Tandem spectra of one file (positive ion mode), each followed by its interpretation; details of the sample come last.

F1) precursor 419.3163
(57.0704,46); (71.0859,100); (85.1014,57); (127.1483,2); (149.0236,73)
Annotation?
Formula only (level 4): ion C26H43O4+; adduct uncertain. RT 727 s.
Peaks: 149.0236 = C8H5O3+ | 85.1014 = C6H13+ | 71.0859 = C5H11+ | 57.0704 = C4H9+

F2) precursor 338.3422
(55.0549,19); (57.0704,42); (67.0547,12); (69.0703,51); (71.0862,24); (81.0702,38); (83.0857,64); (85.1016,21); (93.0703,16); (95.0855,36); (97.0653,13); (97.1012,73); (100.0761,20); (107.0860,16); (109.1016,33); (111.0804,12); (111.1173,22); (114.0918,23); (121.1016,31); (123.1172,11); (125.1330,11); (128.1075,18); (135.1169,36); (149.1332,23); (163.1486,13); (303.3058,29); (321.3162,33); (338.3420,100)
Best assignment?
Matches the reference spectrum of FA 22:1 amide: C22H43NO, ion [M+H]+. Class: fatty acid amide. RT 736 s.
Peaks: 338.3420 = C22H44NO+ (precursor) | 321.3162 = C22H41O+ (loss of NH3) | 303.3058 = C22H39+ (loss of H2O + NH3) | 163.1486 = C12H19+ | 149.1332 = C11H17+ | 135.1169 = C10H15+ | 128.1075 = C7H14NO+ | 125.1330 = C9H17+ | 123.1172 = C9H15+ | 121.1016 = C9H13+ | 114.0918 = C6H12NO+ | 111.1173 = C8H15+ | 111.0804 = C7H11O+ | 109.1016 = C8H13+ | 107.0860 = C8H11+ | 100.0761 = C5H10NO+ | 97.1012 = C7H13+ | 97.0653 = C6H9O+ | 95.0855 = C7H11+ | 93.0703 = C7H9+ | 85.1016 = C6H13+ | 83.0857 = C6H11+ | 81.0702 = C6H9+ | 71.0862 = C5H11+ | 69.0703 = C5H9+ | 67.0547 = C5H7+ | 57.0704 = C4H9+ | 55.0549 = C4H7+

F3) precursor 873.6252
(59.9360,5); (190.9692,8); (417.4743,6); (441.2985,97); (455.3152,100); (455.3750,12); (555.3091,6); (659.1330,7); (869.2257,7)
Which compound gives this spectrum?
No annotation. RT 768 s.

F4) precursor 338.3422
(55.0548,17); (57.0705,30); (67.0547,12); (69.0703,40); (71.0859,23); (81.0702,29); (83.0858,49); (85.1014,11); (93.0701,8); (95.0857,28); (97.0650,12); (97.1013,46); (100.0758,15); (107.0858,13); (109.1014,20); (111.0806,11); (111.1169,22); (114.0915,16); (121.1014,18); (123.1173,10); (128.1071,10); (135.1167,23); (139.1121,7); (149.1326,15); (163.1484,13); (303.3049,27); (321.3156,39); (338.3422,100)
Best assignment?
Lipid FA 22:1 amide (C22H43NO, [M+H]+), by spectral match. Class: fatty acid amide. RT 774 s.
Peaks: 338.3422 = C22H44NO+ (precursor) | 321.3156 = C22H41O+ (loss of NH3) | 303.3049 = C22H39+ (loss of H2O + NH3) | 163.1484 = C12H19+ | 149.1326 = C11H17+ | 139.1121 = C9H15O+ | 135.1167 = C10H15+ | 128.1071 = C7H14NO+ | 123.1173 = C9H15+ | 121.1014 = C9H13+ | 114.0915 = C6H12NO+ | 111.1169 = C8H15+ | 111.0806 = C7H11O+ | 109.1014 = C8H13+ | 107.0858 = C8H11+ | 100.0758 = C5H10NO+ | 97.1013 = C7H13+ | 97.0650 = C6H9O+ | 95.0857 = C7H11+ | 93.0701 = C7H9+ | 85.1014 = C6H13+ | 83.0858 = C6H11+ | 81.0702 = C6H9+ | 71.0859 = C5H11+ | 69.0703 = C5H9+ | 67.0547 = C5H7+ | 57.0705 = C4H9+ | 55.0548 = C4H7+

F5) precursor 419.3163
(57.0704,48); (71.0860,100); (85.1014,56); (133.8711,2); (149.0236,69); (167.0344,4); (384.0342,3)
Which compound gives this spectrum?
The ion is best explained as C26H43O4+. RT 747 s.
Peaks: 149.0236 = C8H5O3+ | 85.1014 = C6H13+ | 71.0860 = C5H11+ | 57.0704 = C4H9+

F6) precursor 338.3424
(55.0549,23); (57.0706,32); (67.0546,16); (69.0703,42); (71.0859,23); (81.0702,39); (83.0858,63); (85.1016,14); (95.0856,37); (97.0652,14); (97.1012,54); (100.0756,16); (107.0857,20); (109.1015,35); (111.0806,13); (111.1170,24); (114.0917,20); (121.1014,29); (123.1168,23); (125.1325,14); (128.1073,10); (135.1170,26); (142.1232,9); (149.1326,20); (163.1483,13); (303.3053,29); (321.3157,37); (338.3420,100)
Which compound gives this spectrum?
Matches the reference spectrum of FA 22:1 amide: C22H43NO, ion [M+H]+. Class: fatty acid amide. RT 763 s.
Peaks: 338.3420 = C22H44NO+ (precursor) | 321.3157 = C22H41O+ (loss of NH3) | 303.3053 = C22H39+ (loss of H2O + NH3) | 163.1483 = C12H19+ | 149.1326 = C11H17+ | 142.1232 = C8H16NO+ | 135.1170 = C10H15+ | 128.1073 = C7H14NO+ | 125.1325 = C9H17+ | 123.1168 = C9H15+ | 121.1014 = C9H13+ | 114.0917 = C6H12NO+ | 111.1170 = C8H15+ | 111.0806 = C7H11O+ | 109.1015 = C8H13+ | 107.0857 = C8H11+ | 100.0756 = C5H10NO+ | 97.1012 = C7H13+ | 97.0652 = C6H9O+ | 95.0856 = C7H11+ | 85.1016 = C6H13+ | 83.0858 = C6H11+ | 81.0702 = C6H9+ | 71.0859 = C5H11+ | 69.0703 = C5H9+ | 67.0546 = C5H7+ | 57.0706 = C4H9+ | 55.0549 = C4H7+

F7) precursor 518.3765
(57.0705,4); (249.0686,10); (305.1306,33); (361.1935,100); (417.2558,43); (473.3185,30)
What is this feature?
No annotation. RT 749 s.

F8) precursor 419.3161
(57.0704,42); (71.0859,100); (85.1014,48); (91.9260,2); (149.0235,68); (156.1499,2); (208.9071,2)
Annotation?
Formula only (level 4): ion C26H43O4+; adduct uncertain. RT 758 s.
Peaks: 149.0235 = C8H5O3+ | 85.1014 = C6H13+ | 71.0859 = C5H11+ | 57.0704 = C4H9+

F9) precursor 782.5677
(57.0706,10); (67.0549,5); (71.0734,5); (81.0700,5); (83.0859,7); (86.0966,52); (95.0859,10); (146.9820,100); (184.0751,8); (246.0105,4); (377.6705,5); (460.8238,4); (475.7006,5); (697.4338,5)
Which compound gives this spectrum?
Best ion formula, uncertain: C42H82NNaO8P+. Likely class: Glycerophospholipids. Confidence 0.51. RT 729 s.
Peaks: 184.0751 = C12H10NO+ | 146.9820 = C2H5NaO4P+ | 95.0859 = C7H11+ | 86.0966 = C5H12N+ | 83.0859 = C6H11+ | 81.0700 = C6H9+ | 67.0549 = C5H7+ | 57.0706 = C4H9+

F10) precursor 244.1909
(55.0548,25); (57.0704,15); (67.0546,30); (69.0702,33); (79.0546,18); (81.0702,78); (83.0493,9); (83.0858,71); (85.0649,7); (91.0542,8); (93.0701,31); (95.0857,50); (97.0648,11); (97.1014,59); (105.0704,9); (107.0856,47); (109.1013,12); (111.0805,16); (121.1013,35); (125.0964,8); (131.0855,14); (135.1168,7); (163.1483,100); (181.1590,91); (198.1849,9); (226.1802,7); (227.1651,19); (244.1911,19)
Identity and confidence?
Level 3: related to the [M+H]+ ion of Brassylic acid, O=C(O)CCCCCCCCCCCC(=O)O, with +HN -O (-0.9840 Da). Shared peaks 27, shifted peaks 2. So [M+H]+ of C13H25NO3. Likely change: O replaced by NH (such as acid to amide). The formula is firmer than the structure. RT 727 s.
Peaks: 244.1911 = C13H26NO3+ (precursor) | 227.1651 = C13H23O3+ (loss of NH3) | 226.1802 = C13H24NO2+ (loss of H2O) | 198.1849 = C12H24NO+ (loss of CH2O2) | 181.1590 = C12H21O+ (loss of CH5NO2) | 163.1483 = C12H19+ (loss of CH7NO3) | 135.1168 = C10H15+ | 131.0855 = C10H11+ | 125.0964 = C8H13O+ | 121.1013 = C9H13+ | 111.0805 = C7H11O+ | 109.1013 = C8H13+ | 107.0856 = C8H11+ | 105.0704 = C8H9+ | 97.1014 = C7H13+ | 97.0648 = C6H9O+ | 95.0857 = C7H11+ | 93.0701 = C7H9+ | 91.0542 = C7H7+ | 85.0649 = C5H9O+ | 83.0858 = C6H11+ | 83.0493 = C5H7O+ | 81.0702 = C6H9+ | 79.0546 = C6H7+ | 69.0702 = C5H9+ | 67.0546 = C5H7+ | 57.0704 = C4H9+ | 55.0548 = C4H7+

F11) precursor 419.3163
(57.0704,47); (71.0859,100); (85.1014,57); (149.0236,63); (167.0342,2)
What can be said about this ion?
The ion is best explained as C26H43O4+. RT 742 s.
Peaks: 149.0236 = C8H5O3+ | 85.1014 = C6H13+ | 71.0859 = C5H11+ | 57.0704 = C4H9+

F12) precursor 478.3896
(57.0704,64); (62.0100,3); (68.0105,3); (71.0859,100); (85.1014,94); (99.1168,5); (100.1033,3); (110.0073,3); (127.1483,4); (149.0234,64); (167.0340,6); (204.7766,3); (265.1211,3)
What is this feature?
Ion C29H52NO4+, likely [M+NH4]+ of C29H48O4; structure open. Confidence 0.92. RT 782 s.
Peaks: 167.0340 = C8H7O4+ | 149.0234 = C8H5O3+ | 127.1483 = C9H19+ | 99.1168 = C7H15+ | 85.1014 = C6H13+ | 71.0859 = C5H11+ | 57.0704 = C4H9+
Ranked candidates for C29H48O4 [M+NH4]+: 16% 1-O-decyl 2-O-undecyl benzene-1,2-dicarboxylate, CCCCCCCCCCCOC(=O)c1ccccc1C(=O)OCCCCCCCCCC | 4% CC(C)CCCCCCCCOC(=O)c1ccccc1C(=O)OCCCCCCCC(C)C | 80% other

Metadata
Mass spectrometer: Q Exactive
Extract: methanol-water 1:1
Method: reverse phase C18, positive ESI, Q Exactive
Material: Burger
Study: Burger ingredients common human diet
